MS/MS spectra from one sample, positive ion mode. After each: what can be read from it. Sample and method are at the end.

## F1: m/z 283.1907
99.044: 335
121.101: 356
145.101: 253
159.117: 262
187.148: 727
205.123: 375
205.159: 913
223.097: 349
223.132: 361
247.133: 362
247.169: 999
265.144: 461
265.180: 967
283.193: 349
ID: C16H27O4+; most likely C16H26O4 as [M+H]+. No structure assigned. RT = 365 s.
Peak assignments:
99.044 C5H7O2+
121.101 C9H13+
145.101 C11H13+
187.148 C14H19+ (C2H8O4 lost)
205.123 C13H17O2+ (C3H10O2 lost)
205.159 C14H21O+ (C2H6O3 lost)
223.132 C13H19O3+ (C3H8O lost)
247.169 C16H23O2+ (2 H2O lost)
265.180 C16H25O3+ (H2O lost)
283.193 C16H27O4+ precursor

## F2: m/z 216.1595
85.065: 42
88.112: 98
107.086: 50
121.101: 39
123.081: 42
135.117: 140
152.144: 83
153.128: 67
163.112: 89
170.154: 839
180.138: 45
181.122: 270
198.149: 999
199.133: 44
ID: C11H22NO3+; most likely C11H21NO3 as [M+H]+. No structure assigned. RT = 352 s.
Ranked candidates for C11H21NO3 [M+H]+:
11-amino-11-oxoundecanoic acid, NC(=O)CCCCCCCCCC(=O)O (in silico), p=0.19
11-amino-2-oxoundecanoic acid, NCCCCCCCCCC(=O)C(=O)O, p=0.03
not listed, p=0.78
Peak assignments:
85.065 C5H9O+
88.112 C5H14N+
107.086 C8H11+
123.081 C8H11O+ (C3H11NO2 lost)
135.117 C10H15+ (CH7NO3 lost)
152.144 C10H18N+ (CH2O2 + H2O lost)
153.128 C10H17O+ (CH5NO2 lost)
163.112 C11H15O+ (2 H2O + NH3 lost)
170.154 C10H20NO+ (CH2O2 lost)
180.138 C11H18NO+ (2 H2O lost)
181.122 C11H17O2+ (H2O + NH3 lost)
198.149 C11H20NO2+ (H2O lost)
199.133 C11H19O3+ (NH3 lost)

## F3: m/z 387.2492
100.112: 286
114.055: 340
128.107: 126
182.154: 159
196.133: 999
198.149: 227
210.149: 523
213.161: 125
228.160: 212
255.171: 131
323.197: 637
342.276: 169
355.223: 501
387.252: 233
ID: C19H35N2O6+; most likely C19H34N2O6 as [M+H]+. No structure assigned. RT = 360 s.
Peak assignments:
100.112 C6H14N+
114.055 C5H8NO2+
128.107 C7H14NO+
182.154 C11H20NO+
196.133 C11H18NO2+
198.149 C11H20NO2+
210.149 C12H20NO2+
213.161 C11H21N2O2+
228.160 C12H22NO3+
255.171 C13H23N2O3+
323.197 C17H27N2O4+ (C2H8O2 lost)
355.223 C18H31N2O5+ (CH4O lost)
387.252 C19H35N2O6+ precursor

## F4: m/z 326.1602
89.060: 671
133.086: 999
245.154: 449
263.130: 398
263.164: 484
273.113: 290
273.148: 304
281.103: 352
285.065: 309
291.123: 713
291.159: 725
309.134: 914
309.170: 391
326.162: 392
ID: Composition C16H24NO6+; not identified further. RT = 373 s.
Peak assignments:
89.060 C4H9O2+
133.086 C6H13O3+
273.113 C16H17O4+ (2 H2O + NH3 lost)
281.103 C14H17O6+ (C2H7N lost)
291.123 C16H19O5+ (H2O + NH3 lost)
309.134 C16H21O6+ (NH3 lost)
326.162 C16H24NO6+ precursor

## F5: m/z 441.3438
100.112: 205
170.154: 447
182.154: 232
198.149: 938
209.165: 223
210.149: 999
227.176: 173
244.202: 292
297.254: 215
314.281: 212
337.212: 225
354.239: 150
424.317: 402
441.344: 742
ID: C23H45N4O4+; most likely C23H44N4O4 as [M+H]+. No structure assigned. RT = 360 s.
Peak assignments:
100.112 C6H14N+
170.154 C10H20NO+
182.154 C11H20NO+
198.149 C11H20NO2+
209.165 C12H21N2O+
210.149 C12H20NO2+
227.176 C12H23N2O2+
244.202 C12H26N3O2+
297.254 C17H33N2O2+
314.281 C17H36N3O2+
354.239 C18H32N3O4+ (C5H13N lost)
424.317 C23H42N3O4+ (NH3 lost)
441.344 C23H45N4O4+ precursor

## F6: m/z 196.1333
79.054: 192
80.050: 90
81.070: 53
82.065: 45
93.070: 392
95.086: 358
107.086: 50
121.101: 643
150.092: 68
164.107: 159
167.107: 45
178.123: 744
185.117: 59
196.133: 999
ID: Composition C11H18NO2+; not identified further. RT = 369 s.
Peak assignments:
79.054 C6H7+
80.050 C5H6N+
81.070 C6H9+
82.065 C5H8N+
93.070 C7H9+
95.086 C7H11+
107.086 C8H11+ (C3H7NO2 lost)
121.101 C9H13+ (C2H5NO2 lost)
150.092 C9H12NO+ (C2H6O lost)
164.107 C10H14NO+ (CH4O lost)
167.107 C10H15O2+ (CH3N lost)
178.123 C11H16NO+ (H2O lost)
196.133 C11H18NO2+ precursor

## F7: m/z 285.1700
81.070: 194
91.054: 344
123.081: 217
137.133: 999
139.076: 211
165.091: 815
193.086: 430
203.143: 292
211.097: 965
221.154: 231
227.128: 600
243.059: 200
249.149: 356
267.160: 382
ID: Composition C15H25O5+; not identified further. RT = 374 s.
Peak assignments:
81.070 C6H9+
91.054 C7H7+
123.081 C8H11O+
137.133 C10H17+
139.076 C8H11O2+
165.091 C10H13O2+
203.143 C14H19O+ (CH6O4 lost)
211.097 C11H15O4+ (C4H10O lost)
221.154 C14H21O2+ (CH2O2 + H2O lost)
227.128 C12H19O4+ (C3H6O lost)
249.149 C15H21O3+ (2 H2O lost)
267.160 C15H23O4+ (H2O lost)

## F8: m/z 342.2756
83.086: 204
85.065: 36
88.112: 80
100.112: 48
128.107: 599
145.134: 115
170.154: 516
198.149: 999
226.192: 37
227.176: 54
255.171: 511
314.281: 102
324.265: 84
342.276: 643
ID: Composition C18H36N3O3+; not identified further. RT = 362 s.
Peak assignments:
83.086 C6H11+
88.112 C5H14N+
100.112 C6H14N+
128.107 C7H14NO+
145.134 C7H17N2O+
170.154 C10H20NO+
198.149 C11H20NO2+
227.176 C12H23N2O2+
255.171 C13H23N2O3+ (C5H13N lost)
314.281 C17H36N3O2+ (CO lost)
324.265 C18H34N3O2+ (H2O lost)
342.276 C18H36N3O3+ precursor

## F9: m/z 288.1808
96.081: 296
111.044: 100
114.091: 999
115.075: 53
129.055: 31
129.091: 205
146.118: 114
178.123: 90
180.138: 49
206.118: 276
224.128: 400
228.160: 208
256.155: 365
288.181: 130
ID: C14H26NO5+; most likely C14H25NO5 as [M+H]+. No structure assigned. Likely class: Fatty Acyls. RT = 372 s.
Ranked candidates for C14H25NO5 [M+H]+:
COC(=O)CCCCCNC(=O)CCCCCC(=O)O (in silico), p=0.10
COC(=O)CCCCCNC(=O)CCCCC(=O)OC (in silico), p=0.05
not listed, p=0.85
Peak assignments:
96.081 C6H10N+
111.044 C6H7O2+
114.091 C6H12NO+
115.075 C6H11O2+
129.091 C7H13O2+
146.118 C7H16NO2+
178.123 C11H16NO+
180.138 C11H18NO+
206.118 C12H16NO2+ (C2H10O3 lost)
224.128 C12H18NO3+ (C2H8O2 lost)
228.160 C12H22NO3+ (C2H4O2 lost)
256.155 C13H22NO4+ (CH4O lost)
288.181 C14H26NO5+ precursor

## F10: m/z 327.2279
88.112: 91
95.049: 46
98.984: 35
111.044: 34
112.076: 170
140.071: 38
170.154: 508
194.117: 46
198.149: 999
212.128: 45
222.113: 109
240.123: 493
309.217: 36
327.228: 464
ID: Composition C17H31N2O4+; not identified further. RT = 352 s.
Peak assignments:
88.112 C5H14N+
95.049 C6H7O+
112.076 C6H10NO+
170.154 C10H20NO+
194.117 C11H16NO2+
198.149 C11H20NO2+
212.128 C11H18NO3+
240.123 C12H18NO4+ (C5H13N lost)
327.228 C17H31N2O4+ precursor

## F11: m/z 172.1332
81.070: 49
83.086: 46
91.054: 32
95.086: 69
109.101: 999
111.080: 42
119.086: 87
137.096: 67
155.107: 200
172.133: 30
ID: C9H18NO2+; most likely C9H14O2 as [M+NH4]+. No structure assigned. RT = 353 s.
Peak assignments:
81.070 C6H9+ (C3H9NO2 lost)
83.086 C6H11+ (C3H7NO2 lost)
95.086 C7H11+ (C2H7NO2 lost)
109.101 C8H13+ (CH5NO2 lost)
111.080 C7H11O+ (C2H7NO lost)
119.086 C9H11+ (2 H2O + NH3 lost)
137.096 C9H13O+ (H2O + NH3 lost)
155.107 C9H15O2+ (NH3 lost)
172.133 C9H18NO2+ precursor

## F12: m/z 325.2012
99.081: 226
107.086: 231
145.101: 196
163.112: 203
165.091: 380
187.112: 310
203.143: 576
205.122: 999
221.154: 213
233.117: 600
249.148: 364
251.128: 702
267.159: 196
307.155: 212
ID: Composition C18H29O5+; not identified further. RT = 348 s.
Peak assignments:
99.081 C6H11O+
107.086 C8H11+
145.101 C11H13+
163.112 C11H15O+
165.091 C10H13O2+
203.143 C14H19O+
205.122 C13H17O2+
221.154 C14H21O2+
249.148 C15H21O3+ (C3H8O2 lost)
251.128 C14H19O4+ (C4H10O lost)
267.159 C15H23O4+ (C3H6O lost)

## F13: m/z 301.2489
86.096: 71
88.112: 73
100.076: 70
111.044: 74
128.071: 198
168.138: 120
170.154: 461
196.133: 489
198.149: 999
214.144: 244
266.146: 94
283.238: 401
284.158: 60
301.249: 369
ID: C16H33N2O3+; most likely C16H32N2O3 as [M+H]+. No structure assigned. RT = 367 s.
Peak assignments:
86.096 C5H12N+
88.112 C5H14N+
100.076 C5H10NO+
111.044 C6H7O2+
128.071 C6H10NO2+
168.138 C10H18NO+
170.154 C10H20NO+
198.149 C11H20NO2+
214.144 C11H20NO3+ (C5H13N lost)
283.238 C16H31N2O2+ (H2O lost)
301.249 C16H33N2O3+ precursor

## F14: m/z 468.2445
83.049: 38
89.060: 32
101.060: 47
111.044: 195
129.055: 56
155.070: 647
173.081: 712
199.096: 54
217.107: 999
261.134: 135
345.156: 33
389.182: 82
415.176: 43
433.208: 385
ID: C20H38NO11+; most likely C20H34O11 as [M+NH4]+. No structure assigned. RT = 364 s.
Ranked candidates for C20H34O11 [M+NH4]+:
O=C(O)CCCCC(=O)OCCOCCOCCOCCOC(=O)CCCCC(=O)O, p=0.07
O=C(CCCCC(=O)OCCOCCOC(=O)CCCCC(=O)OCCO)OCCO (in silico), p=0.05
not listed, p=0.88
Peak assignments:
101.060 C5H9O2+
111.044 C6H7O2+
129.055 C6H9O3+
155.070 C8H11O3+
173.081 C8H13O4+
199.096 C10H15O4+
217.107 C10H17O5+
261.134 C12H21O6+
389.182 C18H29O9+ (C2H9NO2 lost)
433.208 C20H33O10+ (H2O + NH3 lost)

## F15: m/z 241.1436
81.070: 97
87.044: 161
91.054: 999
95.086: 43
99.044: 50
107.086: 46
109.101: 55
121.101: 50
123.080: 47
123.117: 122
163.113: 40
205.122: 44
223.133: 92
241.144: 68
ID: C13H21O4+; most likely C13H20O4 as [M+H]+. No structure assigned. RT = 360 s.
Ranked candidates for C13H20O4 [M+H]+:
2-[2-(2-phenylmethoxyethoxy)ethoxy]ethanol, OCCOCCOCCOCc1ccccc1, p=0.10
not listed, p=0.90
Peak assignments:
81.070 C6H9+
87.044 C4H7O2+
91.054 C7H7+
95.086 C7H11+
99.044 C5H7O2+
107.086 C8H11+
109.101 C8H13+
121.101 C9H13+
123.080 C8H11O+
123.117 C9H15+
163.113 C11H15O+ (C2H6O3 lost)
205.122 C13H17O2+ (2 H2O lost)
223.133 C13H19O3+ (H2O lost)
241.144 C13H21O4+ precursor

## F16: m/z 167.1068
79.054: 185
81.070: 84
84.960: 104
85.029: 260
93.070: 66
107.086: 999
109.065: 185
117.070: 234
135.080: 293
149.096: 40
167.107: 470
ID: C10H15O2+; most likely C10H14O2 as [M+H]+. No structure assigned. RT = 376 s.
Ranked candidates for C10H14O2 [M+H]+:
methyl 3-cyclohexylprop-2-ynoate, COC(=O)C#CC1CCCCC1, p=0.07
3-methoxy-3a,4,5,6,7,7a-hexahydroinden-1-one, COC1=CC(=O)C2CCCCC12, p=0.06
not listed, p=0.87
Peak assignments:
79.054 C6H7+ (C4H8O2 lost)
81.070 C6H9+ (C4H6O2 lost)
85.029 C4H5O2+ (C6H10 lost)
93.070 C7H9+ (C3H6O2 lost)
107.086 C8H11+ (C2H4O2 lost)
109.065 C7H9O+ (C3H6O lost)
117.070 C9H9+ (CH6O2 lost)
135.080 C9H11O+ (CH4O lost)
149.096 C10H13O+ (H2O lost)
167.107 C10H15O2+ precursor

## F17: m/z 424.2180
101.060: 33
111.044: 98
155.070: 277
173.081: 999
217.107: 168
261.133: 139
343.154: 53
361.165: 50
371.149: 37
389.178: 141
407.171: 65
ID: C18H34NO10+; most likely C18H30O10 as [M+NH4]+. No structure assigned. Likely class: Carboxylic acids and derivatives. RT = 359 s.
Ranked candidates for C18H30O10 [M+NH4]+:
O=C(O)CCCCC(=O)OCCOCCOCCOC(=O)CCCCC(=O)O, p=0.30
O=C(CCCCC(=O)OCCOC(=O)CCCCC(=O)OCCO)OCCO, p=0.05
O=C(O)CCCCC(=O)OCCOCCOC(=O)CCCCC(=O)OCCO (in silico), p=0.03
not listed, p=0.62
Peak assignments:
111.044 C6H7O2+
155.070 C8H11O3+
173.081 C8H13O4+
217.107 C10H17O5+
261.133 C12H21O6+

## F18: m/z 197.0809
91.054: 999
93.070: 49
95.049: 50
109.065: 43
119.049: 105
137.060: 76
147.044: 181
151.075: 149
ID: C10H13O4+; most likely C10H12O4 as [M+H]+. No structure assigned. RT = 344 s.
Peak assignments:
91.054 C7H7+
93.070 C7H9+
95.049 C6H7O+
109.065 C7H9O+ (C3H4O3 lost)
119.049 C8H7O+ (C2H6O3 lost)
137.060 C8H9O2+ (C2H4O2 lost)
147.044 C9H7O2+ (CH6O2 lost)
151.075 C9H11O2+ (CH2O2 lost)

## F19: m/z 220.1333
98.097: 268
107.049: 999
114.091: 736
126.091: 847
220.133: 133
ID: C13H18NO2+; most likely C13H17NO2 as [M+H]+. No structure assigned. RT = 349 s.
Peak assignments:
98.097 C6H12N+
107.049 C7H7O+
114.091 C6H12NO+
126.091 C7H12NO+ (C6H6O lost)
220.133 C13H18NO2+ precursor

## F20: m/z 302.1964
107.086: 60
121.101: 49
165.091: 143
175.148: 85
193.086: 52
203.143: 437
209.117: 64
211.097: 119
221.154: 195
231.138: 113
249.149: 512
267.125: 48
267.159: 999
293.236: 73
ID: C15H28NO5+; most likely C15H24O5 as [M+NH4]+. No structure assigned. RT = 347 s.
Peak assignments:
107.086 C8H11+
121.101 C9H13+
165.091 C10H13O2+
175.148 C13H19+
203.143 C14H19O+ (CH9NO4 lost)
209.117 C12H17O3+ (C3H11NO2 lost)
221.154 C14H21O2+ (CH7NO3 lost)
231.138 C15H19O2+ (H9NO3 lost)
249.149 C15H21O3+ (2 H2O + NH3 lost)
267.159 C15H23O4+ (H2O + NH3 lost)

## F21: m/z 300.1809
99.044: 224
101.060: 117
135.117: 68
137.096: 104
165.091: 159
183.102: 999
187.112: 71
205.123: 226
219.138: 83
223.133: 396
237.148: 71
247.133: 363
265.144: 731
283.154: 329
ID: C15H26NO5+; most likely C15H22O5 as [M+NH4]+. No structure assigned. RT = 370 s.
Peak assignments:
99.044 C5H7O2+
101.060 C5H9O2+
135.117 C10H15+
137.096 C9H13O+
165.091 C10H13O2+
183.102 C10H15O3+
187.112 C13H15O+
205.123 C13H17O2+ (C2H9NO3 lost)
219.138 C14H19O2+ (CH7NO3 lost)
223.133 C13H19O3+ (C2H7NO2 lost)
237.148 C14H21O3+ (CH5NO2 lost)
247.133 C15H19O3+ (2 H2O + NH3 lost)
265.144 C15H21O4+ (H2O + NH3 lost)
283.154 C15H23O5+ (NH3 lost)

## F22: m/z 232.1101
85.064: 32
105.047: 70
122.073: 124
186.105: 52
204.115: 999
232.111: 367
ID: Composition C11H19ClNO2+; not identified further. RT = 346 s.
Peak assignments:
105.047 C5H10Cl+
122.073 C5H13ClN+
186.105 C10H17ClN+ (CH2O2 lost)
204.115 C10H19ClNO+ (CO lost)
232.111 C11H19ClNO2+ precursor

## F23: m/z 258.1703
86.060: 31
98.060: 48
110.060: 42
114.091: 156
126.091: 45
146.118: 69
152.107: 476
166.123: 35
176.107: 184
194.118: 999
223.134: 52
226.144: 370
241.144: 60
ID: Composition C13H24NO4+; not identified further. RT = 376 s.
Peak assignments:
98.060 C5H8NO+
110.060 C6H8NO+
114.091 C6H12NO+
126.091 C7H12NO+
146.118 C7H16NO2+
152.107 C9H14NO+
176.107 C11H14NO+ (C2H10O3 lost)
194.118 C11H16NO2+ (C2H8O2 lost)
223.134 C13H19O3+ (H2O + NH3 lost)
226.144 C12H20NO3+ (CH4O lost)
241.144 C13H21O4+ (NH3 lost)

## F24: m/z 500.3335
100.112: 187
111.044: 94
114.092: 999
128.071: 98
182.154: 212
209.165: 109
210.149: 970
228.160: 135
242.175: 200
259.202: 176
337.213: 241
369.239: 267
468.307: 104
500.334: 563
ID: C25H46N3O7+; most likely C25H45N3O7 as [M+H]+. No structure assigned. Likely class: Fatty Acyls. RT = 347 s.
Peak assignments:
100.112 C6H14N+
111.044 C6H7O2+
114.092 C6H12NO+
128.071 C6H10NO2+
182.154 C11H20NO+
209.165 C12H21N2O+
210.149 C12H20NO2+
228.160 C12H22NO3+
242.175 C13H24NO3+
259.202 C13H27N2O3+
337.213 C18H29N2O4+
369.239 C19H33N2O5+
468.307 C24H42N3O6+ (CH4O lost)
500.334 C25H46N3O7+ precursor

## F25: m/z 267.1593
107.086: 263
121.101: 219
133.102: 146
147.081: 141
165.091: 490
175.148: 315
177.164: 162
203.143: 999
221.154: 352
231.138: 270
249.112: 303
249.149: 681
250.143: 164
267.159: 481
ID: Level 3: related to the [M+H]+ ion of parthenolide, C=C1C(=O)OC2C1CCC(C)=CCCC1(C)OC21, with +H2O (+18.0106 Da). That gives C15H23O4+. The formula is firmer than the structure. RT = 367 s.
Peak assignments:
107.086 C8H11+
121.101 C9H13+
133.102 C10H13+
147.081 C10H11O+
165.091 C10H13O2+
175.148 C13H19+ (C2H4O4 lost)
203.143 C14H19O+ (CH2O2 + H2O lost)
221.154 C14H21O2+ (CH2O2 lost)
231.138 C15H19O2+ (2 H2O lost)
249.149 C15H21O3+ (H2O lost)
267.159 C15H23O4+ precursor

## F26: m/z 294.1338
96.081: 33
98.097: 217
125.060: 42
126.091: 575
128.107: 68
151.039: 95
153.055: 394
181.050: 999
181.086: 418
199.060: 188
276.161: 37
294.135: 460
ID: Composition C15H20NO5+; not identified further. RT = 368 s.
Peak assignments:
98.097 C6H12N+
125.060 C7H9O2+
126.091 C7H12NO+
128.107 C7H14NO+
151.039 C8H7O3+
153.055 C8H9O3+
181.050 C9H9O4+
181.086 C10H13O3+
199.060 C9H11O5+ (C6H9N lost)
294.135 C15H20NO5+ precursor

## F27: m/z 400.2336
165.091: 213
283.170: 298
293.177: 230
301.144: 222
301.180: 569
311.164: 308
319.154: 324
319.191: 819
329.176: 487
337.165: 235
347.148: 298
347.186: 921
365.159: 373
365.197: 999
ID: C20H34NO7+; most likely C20H30O7 as [M+NH4]+. No structure assigned. RT = 363 s.
Peak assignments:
165.091 C10H13O2+
283.170 C19H23O2+
301.144 C18H21O4+ (C2H13NO3 lost)
301.180 C19H25O3+ (CH9NO4 lost)
311.164 C20H23O3+ (H11NO4 lost)
319.154 C18H23O5+ (C2H11NO2 lost)
319.191 C19H27O4+ (CH7NO3 lost)
329.176 C20H25O4+ (H9NO3 lost)
337.165 C18H25O6+ (C2H9NO lost)
347.186 C20H27O5+ (2 H2O + NH3 lost)
365.197 C20H29O6+ (H2O + NH3 lost)

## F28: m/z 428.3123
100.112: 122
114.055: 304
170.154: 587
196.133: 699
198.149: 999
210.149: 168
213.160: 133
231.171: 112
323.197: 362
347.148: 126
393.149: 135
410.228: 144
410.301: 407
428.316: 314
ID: C22H42N3O5+; most likely C22H41N3O5 as [M+H]+. No structure assigned. RT = 374 s.
Peak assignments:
100.112 C6H14N+
114.055 C5H8NO2+
170.154 C10H20NO+
196.133 C11H18NO2+
198.149 C11H20NO2+
210.149 C12H20NO2+
213.160 C11H21N2O2+
231.171 C11H23N2O3+
410.301 C22H40N3O4+ (H2O lost)
428.316 C22H42N3O5+ precursor

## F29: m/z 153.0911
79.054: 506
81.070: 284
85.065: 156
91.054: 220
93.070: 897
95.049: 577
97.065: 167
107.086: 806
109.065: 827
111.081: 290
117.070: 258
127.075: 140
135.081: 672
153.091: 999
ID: Composition C9H13O2+; not identified further. RT = 364 s.
Peak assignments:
79.054 C6H7+ (C3H6O2 lost)
81.070 C6H9+ (C3H4O2 lost)
85.065 C5H9O+ (C4H4O lost)
91.054 C7H7+ (C2H6O2 lost)
93.070 C7H9+ (C2H4O2 lost)
95.049 C6H7O+ (C3H6O lost)
97.065 C6H9O+ (C3H4O lost)
107.086 C8H11+ (CH2O2 lost)
109.065 C7H9O+ (C2H4O lost)
111.081 C7H11O+ (C2H2O lost)
117.070 C9H9+ (2 H2O lost)
127.075 C7H11O2+ (C2H2 lost)
135.081 C9H11O+ (H2O lost)
153.091 C9H13O2+ precursor

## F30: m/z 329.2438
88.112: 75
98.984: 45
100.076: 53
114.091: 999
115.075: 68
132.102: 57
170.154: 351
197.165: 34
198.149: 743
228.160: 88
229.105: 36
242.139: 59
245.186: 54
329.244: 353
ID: C17H33N2O4+; most likely C17H32N2O4 as [M+H]+. No structure assigned. Likely class: Fatty Acyls. RT = 377 s.
Ranked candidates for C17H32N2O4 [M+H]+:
CCCCCNC(=O)CCCCC(=O)NCCCCCC(=O)O (in silico), p=0.21
not listed, p=0.79
Peak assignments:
88.112 C5H14N+
100.076 C5H10NO+
114.091 C6H12NO+
115.075 C6H11O2+
132.102 C6H14NO2+
170.154 C10H20NO+
198.149 C11H20NO2+
228.160 C12H22NO3+
242.139 C12H20NO4+ (C5H13N lost)
245.186 C12H25N2O3+ (C5H8O lost)
329.244 C17H33N2O4+ precursor

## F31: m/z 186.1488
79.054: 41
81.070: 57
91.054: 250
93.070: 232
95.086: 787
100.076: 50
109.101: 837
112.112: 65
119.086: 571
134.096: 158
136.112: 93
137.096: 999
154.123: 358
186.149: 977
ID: Composition C10H20NO2+; not identified further. RT = 353 s.
Peak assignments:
79.054 C6H7+
81.070 C6H9+
91.054 C7H7+ (C3H13NO2 lost)
93.070 C7H9+ (C3H11NO2 lost)
95.086 C7H11+ (C3H9NO2 lost)
100.076 C5H10NO+ (C5H10O lost)
109.101 C8H13+ (C2H7NO2 lost)
112.112 C7H14N+ (C3H6O2 lost)
119.086 C9H11+ (CH9NO2 lost)
134.096 C9H12N+ (CH8O2 lost)
136.112 C9H14N+ (CH6O2 lost)
137.096 C9H13O+ (CH7NO lost)
154.123 C9H16NO+ (CH4O lost)
186.149 C10H20NO2+ precursor

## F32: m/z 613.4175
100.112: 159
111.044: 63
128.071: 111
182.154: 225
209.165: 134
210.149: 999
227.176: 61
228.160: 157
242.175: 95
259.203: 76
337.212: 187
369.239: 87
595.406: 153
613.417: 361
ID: C31H57N4O8+; most likely C31H56N4O8 as [M+H]+. No structure assigned. Likely class: Fatty Acyls. RT = 361 s.
Peak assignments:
100.112 C6H14N+
111.044 C6H7O2+
128.071 C6H10NO2+
182.154 C11H20NO+
209.165 C12H21N2O+
210.149 C12H20NO2+
227.176 C12H23N2O2+
228.160 C12H22NO3+
242.175 C13H24NO3+
337.212 C18H29N2O4+
369.239 C19H33N2O5+
595.406 C31H55N4O7+ (H2O lost)
613.417 C31H57N4O8+ precursor

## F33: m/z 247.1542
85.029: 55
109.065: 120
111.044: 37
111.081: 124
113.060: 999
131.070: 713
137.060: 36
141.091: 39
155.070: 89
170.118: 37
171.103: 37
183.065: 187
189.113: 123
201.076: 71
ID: C12H23O5+; most likely C12H22O5 as [M+H]+. No structure assigned. RT = 350 s.
Peak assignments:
85.029 C4H5O2+
109.065 C7H9O+
111.081 C7H11O+
113.060 C6H9O2+
131.070 C6H11O3+
189.113 C9H17O4+ (C3H6O lost)

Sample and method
Source given for the study: environmental samples
Instrument: Q Exactive
Study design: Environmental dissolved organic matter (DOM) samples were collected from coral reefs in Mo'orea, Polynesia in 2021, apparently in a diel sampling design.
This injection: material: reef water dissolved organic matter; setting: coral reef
Project: Moorea2021 Diel PearlJam Recharge
Repository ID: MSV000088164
